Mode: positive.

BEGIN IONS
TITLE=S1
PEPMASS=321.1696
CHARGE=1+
149.023 100 C8H5O3+
321.169 42 C18H25O5+ precursor
235.096 22 C13H15O4+ loss of C5H10O
87.080 5 C5H11O+
199.075 4
105.091 3
217.085 2
167.033 2
123.080 2
95.049 2
END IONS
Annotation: Tentative composition C18H25O5+. (p = 0.83). Retention 4.3 min.
Ranked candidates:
bis(3-hydroxy-2,2-dimethylpropyl) benzene-1,2-dicarboxylate, CC(C)(CO)COC(=O)c1ccccc1C(=O)OCC(C)(C)CO as [M+H-H2O]+ (0.06)
O=C1OCCCCCOCCCCCOC(=O)c2ccccc21 as [M+H]+ (in silico) (0.04)
other (0.90)

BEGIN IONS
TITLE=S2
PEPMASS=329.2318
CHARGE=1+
95.085 100 C7H11+
125.096 59
97.101 58 C7H13+
107.085 38 C8H11+
121.101 34
81.070 34 C6H9+
189.112 32 C9H17O4+
149.096 23 C10H13O+
93.070 22 C7H9+
83.085 22 C6H11+
END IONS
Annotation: Likely formula C18H32O5 ([M+H]+, ion C18H33O5+). (p = 0.88). Retention 4.5 min.

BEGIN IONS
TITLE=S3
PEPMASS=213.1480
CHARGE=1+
121.101 100
93.070 73 C7H9+
139.111 47 C9H15O+ loss of C3H6O2
81.070 39 C6H9+
79.054 34 C6H7+
97.101 33 C7H13+
95.085 30 C7H11+
97.065 27 C6H9O+
107.086 24 C8H11+
83.049 20 C5H7O+
END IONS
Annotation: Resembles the [M+H-H2O]+ spectrum of 10-Methoxy-10-oxodecanoic acid (COC(=O)CCCCCCCCC(=O)O, m/z 199.1329); the precursor differs by +CH2. That gives C12H21O3+. The scaffold is a hypothesis. Retention 4.7 min.

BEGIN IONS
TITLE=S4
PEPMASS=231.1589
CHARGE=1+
121.101 100
173.096 74
213.126 72
171.117 49
83.085 44 C6H11+
139.112 44 C9H15O+ loss of C3H8O3
81.070 40 C6H9+
143.085 38 C11H11+ loss of CH12O4
189.127 36
145.101 34 C11H13+ loss of CH10O4
END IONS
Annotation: Likely formula C12H22O4 ([M+H]+, ion C12H23O4+). (p = 0.93). Retention 4.7 min.

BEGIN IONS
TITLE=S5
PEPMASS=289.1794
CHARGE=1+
163.075 100 C10H11O2+
289.179 65 C18H25O3+ precursor
205.122 23 C13H17O2+ loss of C5H8O
107.085 20 C8H11+
135.080 17
79.054 16 C6H7+
109.101 15 C8H13+
191.106 15 C12H15O2+ loss of C6H10O
243.174 14 C17H23O+ loss of CH2O2
93.070 14 C7H9+
END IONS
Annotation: Ion formula C18H25O3+; adduct and structure open. (p = 1.00). Retention 4.7 min.

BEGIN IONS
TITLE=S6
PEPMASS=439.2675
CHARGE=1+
439.272 100 C24H39O7+ precursor
125.096 85
97.101 85 C7H13+
81.070 68 C6H9+
107.085 57 C8H11+
93.070 50 C7H9+
189.111 48
83.086 38 C6H11+
227.128 32 C12H19O4+
79.054 28 C6H7+
END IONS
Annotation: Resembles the [M+H-H2O]+ spectrum of FA 18:3;O2 (m/z 293.2111); the precursor differs by +C6H10O4. That gives C24H39O7+. The formula is firmer than the structure. Retention 4.8 min.

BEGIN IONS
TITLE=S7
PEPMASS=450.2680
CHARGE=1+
415.232 100 C21H35O8+ loss of H2O + NH3
199.096 64 C10H15O4+
143.070 57 C7H11O3+
125.096 51
227.126 41
273.168 37 C14H25O5+
97.101 31 C7H13+
217.143 30 C11H21O4+
217.107 28 C10H17O5+
107.085 19 C8H11+
END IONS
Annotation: Likely formula C21H36O9 ([M+NH4]+, ion C21H40NO9+). (p = 0.94). Retention 4.8 min.

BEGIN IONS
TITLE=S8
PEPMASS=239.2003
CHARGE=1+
211.205 100 C14H27O+ loss of CO
95.085 85 C7H11+
81.070 80 C6H9+
193.122 42
81.033 40 C5H5O+
109.101 40 C8H13+
83.086 38 C6H11+
119.086 36 C9H11+
147.116 34
95.049 32 C6H7O+
END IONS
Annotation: Ion formula C15H27O2+; adduct and structure open. (p = 1.00). Retention 4.9 min.

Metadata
Organism listed for the study: Homo sapiens
Acquired on: Q Exactive
Study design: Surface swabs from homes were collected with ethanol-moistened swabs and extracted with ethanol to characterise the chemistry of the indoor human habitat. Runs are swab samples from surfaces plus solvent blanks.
Extract: ethanol
Material: surface swab
Setting: house
Title: Homechem LCMS data
